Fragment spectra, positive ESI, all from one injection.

dict(Spectrum="F1", PrecursorMz=404.2429, Z="1+", peak_mz=[57.036, 105.072, 107.050, 119.085, 121.065, 131.107, 133.065, 145.066, 163.076, 181.087, 237.151, 404.248], rel_int=[0.04, 0.15, 0.85, 0.03, 0.04, 0.11, 0.18, 0.23, 1.00, 0.31, 0.30, 0.10], annotation=["", "", "C7H7O+", "", "", "C7H15O2+", "C9H9O+", "C10H9O+", "C10H11O2+", "C10H13O3+", "", "C23H34NO5+ (precursor)"])
Result: Composition C23H34NO5+; not identified further. Confidence 0.98. Retention 6.4 min.

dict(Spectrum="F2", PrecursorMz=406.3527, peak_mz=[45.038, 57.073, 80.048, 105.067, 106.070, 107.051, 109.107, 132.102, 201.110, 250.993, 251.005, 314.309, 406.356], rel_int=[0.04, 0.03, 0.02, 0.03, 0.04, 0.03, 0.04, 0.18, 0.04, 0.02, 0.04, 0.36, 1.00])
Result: Unassigned. Retention 6.6 min.

dict(Spectrum="F3", PrecursorMz=464.2993, Z="1+", peak_mz=[107.050, 121.032, 121.065, 131.108, 181.085, 237.153, 341.015, 405.225], rel_int=[0.63, 0.05, 0.07, 0.08, 1.00, 0.23, 0.12, 0.17], annotation=["C7H7O+", "", "C8H9O+", "C7H15O2+", "C10H13O3+", "", "", "C23H33O6+ (loss of C3H9N)"])
Result: Composition C26H42NO6+; not identified further. Confidence 0.99. Retention 6.7 min.

dict(Spectrum="F4", PrecursorMz=489.3577, Z="1+", peak_mz=[107.086, 147.117, 187.149, 189.162, 201.167, 205.160, 398.132, 407.328, 425.338, 443.346, 453.336, 454.204, 471.293, 471.350], rel_int=[0.27, 0.56, 0.32, 0.32, 0.62, 0.73, 0.44, 1.00, 0.48, 0.31, 0.28, 0.56, 0.29, 0.38], annotation=["C8H11+", "C11H15+", "C14H19+", "", "", "C14H21O+", "", "C29H43O+ (loss of CH6O4)", "C29H45O2+ (loss of CH2O2 + H2O)", "", "C30H45O3+ (loss of 2 H2O)", "", "", "C30H47O4+ (loss of H2O)"])
Result: Ion C30H49O5+, likely [M+H]+ of C30H48O5; structure open. Confidence 0.94. Retention 6.3 min.

dict(Spectrum="F5", PrecursorMz=294.2433, Z="1+", peak_mz=[67.055, 79.055, 81.070, 91.056, 93.070, 95.085, 105.070, 107.086, 119.084, 123.080, 131.085, 145.101, 259.215, 277.214], rel_int=[0.46, 0.73, 0.48, 0.42, 0.55, 0.41, 0.43, 0.27, 0.32, 0.47, 0.43, 0.34, 0.31, 1.00], annotation=["C5H7+", "C6H7+", "C6H9+", "C7H7+", "C7H9+", "C7H11+ (loss of C11H21NO2)", "C8H9+ (loss of C10H23NO2)", "C8H11+ (loss of C10H21NO2)", "C9H11+ (loss of C9H21NO2)", "C8H11O+ (loss of C10H21NO)", "C10H11+ (loss of C8H21NO2)", "C11H13+ (loss of C7H19NO2)", "", "C18H29O2+ (loss of NH3)"])
Result: Composition C18H32NO2+; not identified further. Confidence 0.99. Retention 6.2 min.

dict(Spectrum="F6", PrecursorMz=316.2849, Z="1+", peak_mz=[67.055, 69.071, 71.087, 81.071, 83.087, 91.054, 93.071, 95.086, 97.102, 109.102, 133.100, 245.227, 263.235, 281.247], rel_int=[0.51, 0.60, 0.60, 1.00, 0.51, 0.43, 0.44, 0.76, 0.51, 0.57, 0.46, 0.76, 0.59, 0.59], annotation=["C5H7+", "C5H9+", "", "C6H9+", "C6H11+", "C7H7+", "C7H9+", "C7H11+", "C7H13+", "C8H13+", "C10H13+ (loss of C8H25NO3)", "C18H29+ (loss of H9NO3)", "C18H31O+ (loss of 2 H2O + NH3)", "C18H33O2+ (loss of H2O + NH3)"])
Result: Composition C18H38NO3+; not identified further. Confidence 1.00. Retention 6.5 min.

dict(Spectrum="F7", PrecursorMz=314.2693, Z="1+", peak_mz=[67.056, 79.055, 81.071, 91.054, 93.071, 95.086, 107.087, 109.102, 121.100, 123.118, 135.116, 261.220, 279.232, 296.262], rel_int=[0.55, 0.33, 0.36, 0.31, 0.58, 0.49, 0.43, 0.40, 0.44, 0.38, 0.68, 0.45, 1.00, 0.45], annotation=["", "C6H7+", "C6H9+", "C7H7+", "C7H9+", "C7H11+", "", "C8H13+", "C9H13+ (loss of C9H23NO3)", "C9H15+ (loss of C9H21NO3)", "C10H15+ (loss of C8H21NO3)", "C18H29O+ (loss of 2 H2O + NH3)", "C18H31O2+ (loss of H2O + NH3)", ""])
Result: Composition C18H36NO3+; not identified further. Confidence 1.00. Retention 6.3 min.

dict(Spectrum="F8", PrecursorMz=340.2843, Z="1+", peak_mz=[57.072, 67.055, 73.069, 79.054, 81.071, 91.055, 93.069, 95.046, 95.085, 109.062, 295.209, 305.247, 322.279, 323.248], rel_int=[0.18, 0.25, 0.16, 0.22, 0.24, 0.17, 0.16, 0.16, 0.26, 0.21, 0.21, 1.00, 0.19, 0.45], annotation=["", "C5H7+", "", "C6H7+", "C6H9+", "C7H7+", "C7H9+", "", "C7H11+", "", "", "C20H33O2+ (loss of H2O + NH3)", "", ""])
Result: Composition C20H38NO3+; not identified further. Confidence 0.99. Retention 6.4 min.

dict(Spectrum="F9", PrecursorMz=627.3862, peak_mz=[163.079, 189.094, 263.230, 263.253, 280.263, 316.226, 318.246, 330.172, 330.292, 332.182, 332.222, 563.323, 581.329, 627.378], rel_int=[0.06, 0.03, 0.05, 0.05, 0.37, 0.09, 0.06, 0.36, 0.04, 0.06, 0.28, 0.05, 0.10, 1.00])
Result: No confident match or formula. Retention 6.7 min.

dict(Spectrum="F10", PrecursorMz=450.2848, Z="1+", peak_mz=[75.044, 80.049, 107.049, 111.133, 119.085, 133.065, 145.065, 147.083, 149.098, 163.074, 181.085, 223.134, 349.171, 391.223], rel_int=[0.08, 0.06, 0.79, 0.05, 0.04, 0.06, 0.08, 0.05, 0.07, 0.10, 1.00, 0.20, 0.18, 0.16], annotation=["C3H7O2+", "", "C7H7O+", "", "C9H11+", "C9H9O+", "C10H9O+", "", "", "", "C10H13O3+", "C13H19O3+", "", ""])
Result: Ion C25H40NO6+, likely [M+NH4]+ of C25H36O6; structure open. Confidence 0.97. Retention 6.2 min.
Candidates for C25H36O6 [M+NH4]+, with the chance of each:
CC(C)OCC(O)COc1ccc(Cc2ccc(OCC(O)COC(C)C)cc2)cc1 (in silico) 20%
none of these 80%

dict(Spectrum="F11", PrecursorMz=310.2382, Z="1+", peak_mz=[57.072, 67.056, 81.071, 91.055, 107.086, 117.072, 121.101, 131.085, 193.161, 247.208, 274.205, 275.201, 275.212, 292.224], rel_int=[0.10, 0.36, 0.15, 0.14, 0.11, 0.12, 0.24, 0.24, 0.13, 1.00, 0.11, 0.41, 0.20, 0.22], annotation=["", "", "C6H9+", "C7H7+", "C8H11+", "", "C9H13+ (loss of C9H19NO3)", "C10H11+ (loss of C8H21NO3)", "", "C17H27O+ (loss of CH5NO2)", "", "C18H27O2+ (loss of H2O + NH3)", "", ""])
Result: Composition C18H32NO3+; not identified further. Confidence 0.99. Retention 6.5 min.

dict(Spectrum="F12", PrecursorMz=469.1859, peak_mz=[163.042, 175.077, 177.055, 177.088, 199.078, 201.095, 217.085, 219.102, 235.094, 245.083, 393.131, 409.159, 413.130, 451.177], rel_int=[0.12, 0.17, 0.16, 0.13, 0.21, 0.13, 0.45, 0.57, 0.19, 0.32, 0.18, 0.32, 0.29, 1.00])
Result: No confident match or formula. Retention 6.6 min.

dict(Spectrum="F13", PrecursorMz=294.2432, Z="1+", peak_mz=[67.056, 79.056, 81.071, 91.055, 93.070, 95.087, 105.069, 107.086, 109.101, 119.086, 121.100, 133.102, 221.116, 277.219], rel_int=[0.90, 0.83, 0.99, 0.98, 1.00, 0.96, 0.93, 0.74, 0.60, 0.56, 0.99, 0.68, 0.94, 0.96], annotation=["C5H7+", "", "C6H9+", "C7H7+", "C7H9+", "C7H11+ (loss of C11H21NO2)", "C8H9+ (loss of C10H23NO2)", "C8H11+ (loss of C10H21NO2)", "C8H13+ (loss of C10H19NO2)", "C9H11+ (loss of C9H21NO2)", "C9H13+ (loss of C9H19NO2)", "C10H13+ (loss of C8H19NO2)", "", "C18H29O2+ (loss of NH3)"])
Result: Composition C18H32NO2+; not identified further. Confidence 0.97. Retention 6.3 min.

dict(Spectrum="F14", PrecursorMz=278.2485, Z="1+", peak_mz=[67.055, 79.055, 81.070, 91.053, 93.069, 95.085, 107.084, 109.101, 121.100, 123.116, 131.086, 135.117, 243.207, 261.221], rel_int=[0.69, 0.48, 1.00, 0.28, 0.22, 0.69, 0.25, 0.31, 0.21, 0.18, 0.24, 0.21, 0.34, 0.42], annotation=["C5H7+", "C6H7+ (loss of C12H25NO)", "C6H9+ (loss of C12H23NO)", "C7H7+ (loss of C11H25NO)", "C7H9+ (loss of C11H23NO)", "C7H11+ (loss of C11H21NO)", "C8H11+ (loss of C10H21NO)", "C8H13+ (loss of C10H19NO)", "C9H13+ (loss of C9H19NO)", "C9H15+ (loss of C9H17NO)", "C10H11+ (loss of C8H21NO)", "C10H15+ (loss of C8H17NO)", "", "C18H29O+ (loss of NH3)"])
Result: Composition C18H32NO+; not identified further. Confidence 0.98. Retention 6.3 min.

dict(Spectrum="F15", PrecursorMz=296.2578, Z="1+", peak_mz=[55.057, 67.055, 79.056, 81.071, 83.050, 85.067, 93.071, 95.086, 109.102, 121.102, 123.118, 261.226, 279.233, 296.259], rel_int=[0.16, 0.44, 0.16, 0.64, 0.17, 0.15, 0.19, 0.85, 0.47, 0.20, 0.17, 0.26, 1.00, 0.17], annotation=["", "C5H7+", "", "C6H9+", "C5H7O+", "", "C7H9+", "C7H11+", "C8H13+ (loss of C10H21NO2)", "C9H13+ (loss of C9H21NO2)", "C9H15+ (loss of C9H19NO2)", "", "C18H31O2+ (loss of NH3)", "C18H34NO2+ (precursor)"])
Result: Composition C18H34NO2+; not identified further. Confidence 0.99. Retention 6.7 min.

dict(Spectrum="F16", PrecursorMz=310.2380, Z="1+", peak_mz=[57.072, 79.055, 81.071, 91.054, 93.070, 105.069, 107.084, 127.110, 131.085, 149.096, 179.142, 247.205, 275.200, 293.209], rel_int=[0.16, 0.09, 0.15, 0.14, 0.09, 0.11, 0.09, 0.09, 0.08, 0.32, 0.17, 1.00, 0.47, 0.21], annotation=["", "C6H7+", "C6H9+", "C7H7+", "C7H9+", "C8H9+", "C8H11+", "", "C10H11+ (loss of C8H21NO3)", "C10H13O+ (loss of C8H19NO2)", "C12H19O+ (loss of C6H13NO2)", "C17H27O+ (loss of CH5NO2)", "C18H27O2+ (loss of H2O + NH3)", "C18H29O3+ (loss of NH3)"])
Result: Composition C18H32NO3+; not identified further. Confidence 1.00. Retention 6.3 min.

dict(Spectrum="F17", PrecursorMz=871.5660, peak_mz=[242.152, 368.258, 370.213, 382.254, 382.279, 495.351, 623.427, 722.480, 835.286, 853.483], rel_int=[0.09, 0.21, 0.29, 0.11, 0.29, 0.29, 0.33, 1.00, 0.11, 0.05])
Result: No confident match or formula. Retention 6.7 min.

dict(Spectrum="F18", PrecursorMz=314.2690, Z="1+", peak_mz=[57.072, 67.056, 79.056, 81.071, 91.055, 93.070, 95.087, 97.064, 109.104, 121.099, 169.124, 261.223, 279.230, 296.265], rel_int=[0.35, 0.53, 0.29, 0.71, 0.28, 0.28, 0.54, 0.27, 0.38, 0.29, 0.31, 0.26, 1.00, 0.28], annotation=["", "C5H7+", "", "C6H9+", "C7H7+", "C7H9+", "C7H11+", "C6H9O+", "", "", "C10H17O2+ (loss of C8H19NO)", "C18H29O+ (loss of 2 H2O + NH3)", "C18H31O2+ (loss of H2O + NH3)", ""])
Result: Composition C18H36NO3+; not identified further. Confidence 1.00. Retention 6.2 min.

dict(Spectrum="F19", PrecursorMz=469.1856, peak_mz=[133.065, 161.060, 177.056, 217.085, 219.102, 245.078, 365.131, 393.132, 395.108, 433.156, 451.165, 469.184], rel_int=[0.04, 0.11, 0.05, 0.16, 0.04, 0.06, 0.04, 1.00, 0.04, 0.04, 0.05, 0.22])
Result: No annotation. Retention 6.3 min.

dict(Spectrum="F20", PrecursorMz=296.2580, Z="1+", peak_mz=[57.072, 67.056, 79.055, 81.071, 85.066, 95.086, 109.101, 113.097, 121.100, 123.117, 161.130, 261.220, 279.231, 296.258], rel_int=[0.21, 0.60, 0.21, 0.78, 0.27, 0.95, 0.48, 0.18, 0.16, 0.21, 0.20, 0.21, 1.00, 0.21], annotation=["", "C5H7+", "C6H7+", "C6H9+", "C5H9O+", "C7H11+", "C8H13+ (loss of C10H21NO2)", "C7H13O+ (loss of C11H21NO)", "C9H13+ (loss of C9H21NO2)", "C9H15+ (loss of C9H19NO2)", "", "C18H29O+ (loss of H2O + NH3)", "C18H31O2+ (loss of NH3)", "C18H34NO2+ (precursor)"])
Result: Composition C18H34NO2+; not identified further. Confidence 0.98. Retention 6.8 min.

dict(Spectrum="F21", PrecursorMz=312.2539, Z="1+", peak_mz=[57.070, 69.069, 79.052, 81.072, 83.088, 91.054, 119.086, 123.116, 133.106, 137.096, 179.147, 193.155, 277.215, 295.232], rel_int=[0.16, 0.18, 0.23, 0.24, 0.21, 0.22, 0.16, 0.19, 0.22, 0.20, 0.23, 0.24, 1.00, 0.18], annotation=["C4H9+", "C5H9+", "", "", "", "C7H7+", "C9H11+ (loss of C9H23NO3)", "C9H15+ (loss of C9H19NO3)", "", "C9H13O+ (loss of C9H21NO2)", "", "", "C18H29O2+ (loss of H2O + NH3)", ""])
Result: Composition C18H34NO3+; not identified further. Confidence 1.00. Retention 6.2 min.
Candidates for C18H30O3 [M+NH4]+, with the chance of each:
6-(5-octylfuran-2-yl)hexanoic acid, CCCCCCCCc1ccc(CCCCCC(=O)O)o1 12%
none of these 88%

dict(Spectrum="F22", PrecursorMz=294.2438, Z="1+", peak_mz=[67.055, 79.055, 81.069, 91.055, 93.069, 95.086, 107.084, 119.085, 121.101, 131.084, 133.101, 135.115, 145.099, 277.217], rel_int=[0.55, 0.44, 0.66, 1.00, 0.45, 0.47, 0.49, 0.36, 0.53, 0.41, 0.42, 0.32, 0.34, 0.33], annotation=["C5H7+", "C6H7+", "C6H9+", "C7H7+", "C7H9+", "C7H11+ (loss of C11H21NO2)", "C8H11+ (loss of C10H21NO2)", "C9H11+ (loss of C9H21NO2)", "C9H13+ (loss of C9H19NO2)", "", "C10H13+ (loss of C8H19NO2)", "", "", "C18H29O2+ (loss of NH3)"])
Result: Composition C18H32NO2+; not identified further. Confidence 0.97. Retention 6.3 min.

dict(Spectrum="F23", PrecursorMz=296.2584, Z="1+", peak_mz=[67.055, 71.050, 79.055, 81.071, 93.069, 95.085, 107.084, 109.099, 121.100, 135.117, 147.118, 175.146, 261.219, 279.232], rel_int=[0.43, 0.30, 0.34, 0.66, 0.26, 0.68, 0.26, 0.48, 0.30, 0.41, 0.23, 0.23, 0.29, 1.00], annotation=["C5H7+", "C4H7O+", "C6H7+", "C6H9+", "C7H9+", "C7H11+", "C8H11+ (loss of C10H23NO2)", "", "", "C10H15+ (loss of C8H19NO2)", "C11H15+ (loss of C7H19NO2)", "", "C18H29O+ (loss of H2O + NH3)", "C18H31O2+ (loss of NH3)"])
Result: Composition C18H34NO2+; not identified further. Confidence 1.00. Retention 6.6 min.

dict(Spectrum="F24", PrecursorMz=453.1901, Z="1+", peak_mz=[149.058, 177.055, 203.106, 205.121, 217.087, 219.104, 221.083, 243.063, 349.107, 361.107, 379.117, 397.128, 435.178, 453.189], rel_int=[0.07, 0.07, 0.26, 0.09, 0.10, 0.05, 0.06, 0.07, 0.13, 0.08, 1.00, 0.09, 0.25, 0.60], annotation=["", "C10H9O3+", "C13H15O2+", "C13H17O2+", "C13H13O3+", "", "C12H13O4+", "", "C21H17O5+ (loss of C5H12O2)", "", "C22H19O6+ (loss of C4H10O)", "C22H21O7+ (loss of C4H8)", "C26H27O6+ (loss of H2O)", "C26H29O7+ (precursor)"])
Result: Composition C26H29O7+; not identified further. May be an in-source fragment. Confidence 0.99. Retention 6.5 min.

dict(Spectrum="F25", PrecursorMz=280.2630, Z="1+", peak_mz=[55.056, 67.055, 69.070, 79.055, 81.070, 83.085, 91.055, 93.069, 95.085, 105.070, 107.085, 109.100, 119.084, 245.226], rel_int=[0.51, 0.66, 0.56, 0.30, 1.00, 0.38, 0.34, 0.42, 0.99, 0.41, 0.28, 0.63, 0.27, 0.33], annotation=["", "C5H7+", "C5H9+", "C6H7+", "C6H9+ (loss of C12H25NO)", "C6H11+ (loss of C12H23NO)", "C7H7+ (loss of C11H27NO)", "C7H9+ (loss of C11H25NO)", "C7H11+ (loss of C11H23NO)", "C8H9+ (loss of C10H25NO)", "C8H11+ (loss of C10H23NO)", "C8H13+ (loss of C10H21NO)", "C9H11+ (loss of C9H23NO)", "C18H29+ (loss of H2O + NH3)"])
Result: Composition C18H34NO+; not identified further. Confidence 1.00. Retention 6.6 min.

dict(Spectrum="F26", PrecursorMz=278.2480, Z="1+", peak_mz=[67.055, 79.054, 81.070, 91.054, 93.070, 95.086, 105.069, 107.084, 109.101, 135.116, 149.023, 149.130, 243.213, 261.221], rel_int=[0.58, 0.43, 1.00, 0.23, 0.30, 0.72, 0.23, 0.24, 0.31, 0.20, 0.20, 0.20, 0.24, 0.38], annotation=["C5H7+", "C6H7+ (loss of C12H25NO)", "C6H9+ (loss of C12H23NO)", "C7H7+ (loss of C11H25NO)", "C7H9+ (loss of C11H23NO)", "C7H11+ (loss of C11H21NO)", "C8H9+ (loss of C10H23NO)", "", "C8H13+ (loss of C10H19NO)", "C10H15+ (loss of C8H17NO)", "", "", "C18H27+ (loss of H2O + NH3)", "C18H29O+ (loss of NH3)"])
Result: Composition C18H32NO+; not identified further. Confidence 0.98. Retention 6.3 min.

dict(Spectrum="F27", PrecursorMz=304.3005, Z="1+", peak_mz=[58.066, 65.039, 91.055, 212.237, 304.299], rel_int=[0.09, 0.02, 0.65, 0.32, 1.00], annotation=["C3H8N+", "", "C7H7+", "C14H30N+ (loss of C7H8)", "C21H38N+ (precursor)"])
Result: Benzododecinium, CCCCCCCCCCCC[N+](C)(C)Cc1ccccc1 or a close isomer (C21H38N, [M]+). Confidence 0.96. Retention 6.3 min.
Candidates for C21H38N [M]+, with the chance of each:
Benzododecinium, CCCCCCCCCCCC[N+](C)(C)Cc1ccccc1 48%
none of these 52%

dict(Spectrum="F28", PrecursorMz=280.2632, Z="1+", peak_mz=[55.056, 67.055, 69.071, 79.056, 81.070, 83.085, 91.055, 93.069, 95.086, 105.070, 109.101, 133.101, 245.225, 263.234], rel_int=[0.34, 0.51, 0.43, 0.21, 1.00, 0.34, 0.30, 0.39, 0.84, 0.24, 0.37, 0.32, 0.25, 0.26], annotation=["", "C5H7+", "C5H9+", "C6H7+", "C6H9+ (loss of C12H25NO)", "C6H11+ (loss of C12H23NO)", "C7H7+ (loss of C11H27NO)", "C7H9+ (loss of C11H25NO)", "C7H11+ (loss of C11H23NO)", "C8H9+ (loss of C10H25NO)", "C8H13+ (loss of C10H21NO)", "C10H13+ (loss of C8H21NO)", "C18H29+ (loss of H2O + NH3)", ""])
Result: Composition C18H34NO+; not identified further. Class: Fatty Acyls. Confidence 1.00. Retention 6.8 min.

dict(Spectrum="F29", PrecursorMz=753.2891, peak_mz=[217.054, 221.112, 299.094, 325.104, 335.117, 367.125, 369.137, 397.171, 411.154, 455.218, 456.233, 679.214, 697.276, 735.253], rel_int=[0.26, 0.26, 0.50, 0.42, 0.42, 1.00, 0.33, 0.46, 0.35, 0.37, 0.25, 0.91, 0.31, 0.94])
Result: No annotation. Retention 6.5 min.

dict(Spectrum="F30", PrecursorMz=470.4207, Z="1+", peak_mz=[69.072, 81.070, 83.086, 95.086, 152.141, 293.271, 304.301, 360.361, 378.364, 378.384, 392.388, 410.398, 452.410, 470.419], rel_int=[0.02, 0.02, 0.02, 0.03, 0.02, 0.02, 0.06, 0.15, 0.03, 0.04, 0.59, 0.49, 0.03, 1.00], annotation=["", "", "", "C7H11+", "", "", "", "C25H46N+ (loss of C3H10O4)", "", "", "C26H50NO+ (loss of C2H6O3)", "C26H52NO2+ (loss of C2H4O2)", "C28H54NO3+ (loss of H2O)", "C28H56NO4+ (precursor)"])
Result: Ion C28H56NO4+, likely [M+H]+ of C28H55NO4; structure open. Confidence 0.88. Retention 6.4 min.

dict(Spectrum="F31", PrecursorMz=304.3000, Z="1+", peak_mz=[58.067, 91.055, 212.237, 304.299], rel_int=[0.09, 0.76, 0.32, 1.00], annotation=["", "C7H7+", "C14H30N+ (loss of C7H8)", "C21H38N+ (precursor)"])
Result: Benzododecinium, CCCCCCCCCCCC[N+](C)(C)Cc1ccccc1 or a close isomer (C21H38N, [M]+). Confidence 0.96. Retention 6.3 min.
Candidates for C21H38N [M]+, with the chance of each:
Benzododecinium, CCCCCCCCCCCC[N+](C)(C)Cc1ccccc1 48%
none of these 52%

dict(Spectrum="F32", PrecursorMz=316.2847, Z="1+", peak_mz=[57.072, 67.055, 69.070, 81.071, 83.085, 91.056, 95.086, 97.099, 147.122, 245.217, 245.228, 263.239, 281.249, 298.271], rel_int=[0.30, 0.36, 0.53, 1.00, 0.55, 0.35, 0.56, 0.50, 0.49, 0.34, 0.61, 0.90, 0.51, 0.44], annotation=["", "C5H7+", "C5H9+", "C6H9+", "C6H11+", "C7H7+", "C7H11+", "", "", "", "C18H29+ (loss of H9NO3)", "C18H31O+ (loss of 2 H2O + NH3)", "C18H33O2+ (loss of H2O + NH3)", ""])
Result: Composition C18H38NO3+; not identified further. Class: Fatty Acyls. Confidence 1.00. Retention 6.2 min.

dict(Spectrum="F33", PrecursorMz=298.2743, Z="1+", peak_mz=[55.056, 67.055, 69.071, 81.070, 83.086, 91.055, 93.071, 95.086, 97.065, 109.101, 133.101, 245.225, 263.238, 280.267], rel_int=[0.38, 0.49, 0.59, 0.74, 0.61, 0.39, 0.51, 1.00, 0.31, 0.56, 0.52, 0.57, 0.80, 0.37], annotation=["", "C5H7+", "C5H9+", "C6H9+", "C6H11+", "C7H7+", "C7H9+", "C7H11+", "C6H9O+", "C8H13+ (loss of C10H23NO2)", "C10H13+ (loss of C8H23NO2)", "C18H29+ (loss of 2 H2O + NH3)", "C18H31O+ (loss of H2O + NH3)", ""])
Result: Ion C18H36NO2+, likely [M+H]+ of C18H35NO2; structure open. Confidence 0.79. Retention 6.7 min.

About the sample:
Source given for the study: unidentified soil organisms
Acquired on: TripleTOF 5600
Run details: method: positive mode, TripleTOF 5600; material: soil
Study: Nitrogen deposition soil samples
